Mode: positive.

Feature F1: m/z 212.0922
MAJOR	139.039 [C7H7O3+ loss of C3H7NO],166.086 [C9H12NO2+ loss of CH2O2]
MODERATE	70.065,167.090,195.066 [C10H11O4+ loss of NH3],212.092 [precursor]
MINOR	105.070 [C8H9+ loss of C2H5NO4],111.044 [C6H7O2+ (piece *c1ccc(O)c(O)c1)],116.071,123.044 [C7H7O2+ (piece *Cc1ccc(O)c(O)c1)],131.049 [C9H7O+ loss of CH7NO3],133.065 [C9H9O+ loss of CH5NO3],140.043,149.060 [C9H9O2+ loss of CH5NO2],151.076 [C9H11O2+ loss of CH3NO2],177.055 [C10H9O3+ loss of H2O + NH3],194.082 [C10H12NO3+ loss of H2O],196.069
Result: Level 2: methyldopa | C10H13NO4 | [M+H]+ | CC(N)(Cc1ccc(O)c(O)c1)C(=O)O. (Phenylpropanoids and polyketides > Phenylpropanoic acids). Retention time: 0.4 min.

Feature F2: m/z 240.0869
MAJOR	140.035 [C6H6NO3+ loss of C5H8O2]
MODERATE	55.055 [C4H7+ loss of C7H7NO5],101.060 [C5H9O2+ loss of C6H5NO3]
MINOR	59.050,83.049,84.081,109.076,112.039,122.024,122.072,124.087,130.087,141.038,170.093,194.082,212.103,218.088,240.087 [precursor]
Result: C11H14NO5+; most likely C11H13NO5 as [M+H]+. No structure assigned. Class: Pyridines and derivatives. Retention time: 0.4 min.

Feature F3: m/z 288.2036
MAJOR	70.065 [C4H8N+],288.204 [precursor]
MODERATE	60.056,72.081 [C4H10N+],84.081 [C5H10N+],86.097 [C5H12N+],100.076 [C5H10NO+ loss of C7H16N4O2],112.087 [C5H10N3+ loss of C7H16N2O3],116.071 [C5H10NO2+ loss of C7H16N4O],127.039 [C6H7O3+ loss of C6H19N5],132.102 [C6H14NO2+ loss of C6H12N4O],158.093 [C6H12N3O2+ loss of C6H14N2O],175.119 [C6H15N4O2+ loss of C6H11NO],186.077,205.050,271.178 [C12H23N4O3+ loss of NH3]
MINOR	229.155 [C11H21N2O3+ loss of CH5N3],271.163
Result: C12H26N5O3+; most likely C12H25N5O3 as [M+H]+. No structure assigned. Class: Carboxylic acids and derivatives. Retention time: 0.4 min.

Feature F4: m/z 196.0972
MAJOR	87.044 [C4H7O2+ loss of C6H7NO],110.060 [C6H8NO+ loss of C4H6O2],196.097 [precursor]
MODERATE	73.029 [C3H5O2+ loss of C7H9NO],75.044 [C3H7O2+ loss of C7H7NO],89.060 [C4H9O2+ loss of C6H5NO],96.044 [C5H6NO+ loss of C5H8O2],112.051,133.050,152.071 [C8H10NO2+ loss of C2H4O]
MINOR	81.034 [C5H5O+ loss of C5H9NO2],85.029 [C4H5O2+ loss of C6H9NO],101.060 [C5H9O2+ loss of C5H5NO],137.060 [C8H9O2+ loss of C2H5NO],139.039 [C7H7O3+ loss of C3H7N],151.039 [C8H7O3+ loss of C2H7N],178.087 [C10H12NO2+ loss of H2O],179.082
Result: The ion is C10H14NO3+. Retention time: 0.4 min.

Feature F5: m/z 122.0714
MAJOR	81.045 [C4H5N2+ loss of C2H3N],122.072 [precursor]
MODERATE	93.070
MINOR	54.034,67.055,78.034 [C5H4N+ loss of CH4N2],80.050 [C5H6N+ loss of CH2N2],82.048,91.054,94.029,94.065,95.049,95.060 [C5H7N2+ loss of HCN],95.086,96.045,100.024,103.054,105.070
Result: The ion is C6H8N3+. Possibly formed in the source. Retention time: 0.4 min.

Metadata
Organism: Homo sapiens
Instrument: Q Exactive
Study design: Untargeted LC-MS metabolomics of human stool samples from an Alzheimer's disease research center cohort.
Material: stool
Dataset: U19 Stanford ADRC Samples
Accession: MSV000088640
